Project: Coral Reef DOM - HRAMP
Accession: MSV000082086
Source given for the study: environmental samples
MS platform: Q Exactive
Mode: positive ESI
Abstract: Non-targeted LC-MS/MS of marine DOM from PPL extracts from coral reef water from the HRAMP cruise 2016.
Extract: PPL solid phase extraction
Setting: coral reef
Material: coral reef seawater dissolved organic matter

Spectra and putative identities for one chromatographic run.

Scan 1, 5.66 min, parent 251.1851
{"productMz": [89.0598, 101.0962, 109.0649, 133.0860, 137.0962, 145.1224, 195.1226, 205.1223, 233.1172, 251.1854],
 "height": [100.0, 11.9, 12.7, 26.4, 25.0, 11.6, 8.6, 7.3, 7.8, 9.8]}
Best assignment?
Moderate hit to Tetraethyleneglycol monobutyl ether, CCCCOCCOCCOCCOCCO; C12H26O5 as [M+H]+. The formula is firmer than the structure.
Peak assignments: m/z 89.0598 C4H9O2+; m/z 101.0962 C6H13O+; m/z 133.0860 C6H13O3+; m/z 145.1224 C8H17O2+; m/z 195.1226 C8H19O5+; m/z 251.1854 C12H27O5+ (precursor)

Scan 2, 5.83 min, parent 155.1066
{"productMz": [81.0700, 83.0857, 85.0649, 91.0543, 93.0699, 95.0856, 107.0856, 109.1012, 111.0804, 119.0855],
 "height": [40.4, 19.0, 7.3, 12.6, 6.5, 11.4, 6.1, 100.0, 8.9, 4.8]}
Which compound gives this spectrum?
[M+H]+ of C9H14O2. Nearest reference: FA 9:2; the fit is partial. Belongs to fatty acid.
Peak assignments: m/z 81.0700 C6H9+; m/z 83.0857 C6H11+; m/z 85.0649 C5H9O+; m/z 91.0543 C7H7+; m/z 93.0699 C7H9+; m/z 95.0856 C7H11+; m/z 107.0856 C8H11+; m/z 109.1012 C8H13+; m/z 111.0804 C7H11O+; m/z 119.0855 C9H11+

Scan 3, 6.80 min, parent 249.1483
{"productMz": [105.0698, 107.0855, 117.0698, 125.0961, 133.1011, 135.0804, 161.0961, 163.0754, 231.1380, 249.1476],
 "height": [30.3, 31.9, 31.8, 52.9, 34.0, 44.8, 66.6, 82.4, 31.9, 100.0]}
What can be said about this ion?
Formula C15H20O3 ([M+H]+), rings plus double bonds: 6. No structure assigned.
Peak assignments: m/z 105.0698 C8H9+; m/z 107.0855 C8H11+; m/z 117.0698 C9H9+; m/z 125.0961 C8H13O+; m/z 133.1011 C10H13+; m/z 135.0804 C9H11O+; m/z 161.0961 C11H13O+; m/z 163.0754 C10H11O2+; m/z 231.1380 C15H19O2+; m/z 249.1476 C15H21O3+ (precursor)

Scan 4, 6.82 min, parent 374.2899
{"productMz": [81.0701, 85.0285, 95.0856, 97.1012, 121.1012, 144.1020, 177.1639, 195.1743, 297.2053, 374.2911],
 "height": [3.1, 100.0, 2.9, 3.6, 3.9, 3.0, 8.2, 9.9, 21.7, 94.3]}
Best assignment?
CAR 13:0;O, C20H39NO5, [M+H]+; acylcarnitine by its class-specific fragments.
Peak assignments: m/z 85.0285 C4H5O2+; m/z 177.1639 C13H21+; m/z 195.1743 C13H23O+; m/z 297.2053 C17H29O4+; m/z 374.2911 C20H40NO5+ (precursor)

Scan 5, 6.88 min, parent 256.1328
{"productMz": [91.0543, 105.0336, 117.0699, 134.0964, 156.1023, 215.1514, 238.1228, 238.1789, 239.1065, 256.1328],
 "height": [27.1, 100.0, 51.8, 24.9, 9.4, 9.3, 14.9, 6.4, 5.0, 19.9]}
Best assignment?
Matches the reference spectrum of N-Benzoyl-L-phenylalaninol. Formula C16H17NO2, ion [M+H]+, structure O=C(NC(CO)Cc1ccccc1)c1ccccc1. Compound class: Benzenoids / Benzene and substituted derivatives.
Peak assignments: m/z 91.0543 C7H7+ benzyl/tropylium; m/z 105.0336 C7H5O+ benzoyl; m/z 117.0699 C9H9+; m/z 134.0964 C9H12N+; m/z 238.1228 C16H16NO+; m/z 239.1065 C16H15O2+; m/z 256.1328 C16H18NO2+ (precursor)

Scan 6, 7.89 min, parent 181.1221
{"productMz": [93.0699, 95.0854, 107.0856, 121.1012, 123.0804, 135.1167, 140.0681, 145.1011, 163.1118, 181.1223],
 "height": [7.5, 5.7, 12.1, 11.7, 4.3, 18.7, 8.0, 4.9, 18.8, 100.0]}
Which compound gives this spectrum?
Dihydroactinidiolide, C11H16O2, [M+H]+, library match (level 2). SMILES CC1(C)CCCC2(C)OC(=O)C=C12. Compound class: Organoheterocyclic compounds / Benzofurans.
Peak assignments: m/z 93.0699 C7H9+; m/z 95.0854 C7H11+; m/z 107.0856 C8H11+; m/z 121.1012 C9H13+; m/z 123.0804 C8H11O+; m/z 135.1167 C10H15+; m/z 145.1011 C11H13+; m/z 163.1118 C11H15O+; m/z 181.1223 C11H17O2+ (precursor)

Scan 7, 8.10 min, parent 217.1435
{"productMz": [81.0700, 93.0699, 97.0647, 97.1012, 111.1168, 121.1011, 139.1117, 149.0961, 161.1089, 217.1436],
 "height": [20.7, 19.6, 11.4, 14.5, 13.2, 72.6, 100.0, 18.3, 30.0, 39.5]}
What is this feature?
Tentative: 10-Methoxy-10-oxodecanoic acid (C11H20O4, [M+H]+), COC(=O)CCCCCCCCC(=O)O, or a close isomer. Shorthand FA 10:1;O2 methyl ester. Belongs to Organic acids and derivatives > Hydroxy acids and derivatives.
Peak assignments: m/z 81.0700 C6H9+; m/z 93.0699 C7H9+; m/z 97.0647 C6H9O+; m/z 97.1012 C7H13+; m/z 111.1168 C8H15+; m/z 121.1011 C9H13+; m/z 139.1117 C9H15O+; m/z 149.0961 C10H13O+; m/z 217.1436 C11H21O4+ (precursor)

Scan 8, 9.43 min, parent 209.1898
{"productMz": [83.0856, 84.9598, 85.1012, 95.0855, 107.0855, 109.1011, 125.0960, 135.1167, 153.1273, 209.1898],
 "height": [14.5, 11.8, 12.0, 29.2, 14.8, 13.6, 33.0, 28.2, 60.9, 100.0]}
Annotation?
Putatively 2,4,7,9-Tetramethyl-5-decyne-4,7-diol (C14H26O2, [M+H-H2O]+): CC(C)CC(C)(O)C#CC(C)(O)CC(C)C. Belongs to Organic oxygen compounds / Organooxygen compounds.
Peak assignments: m/z 83.0856 C6H11+; m/z 85.1012 C6H13+; m/z 95.0855 C7H11+; m/z 107.0855 C8H11+; m/z 109.1011 C8H13+; m/z 125.0960 C8H13O+; m/z 135.1167 C10H15+; m/z 153.1273 C10H17O+; m/z 209.1898 C14H25O+ (precursor)
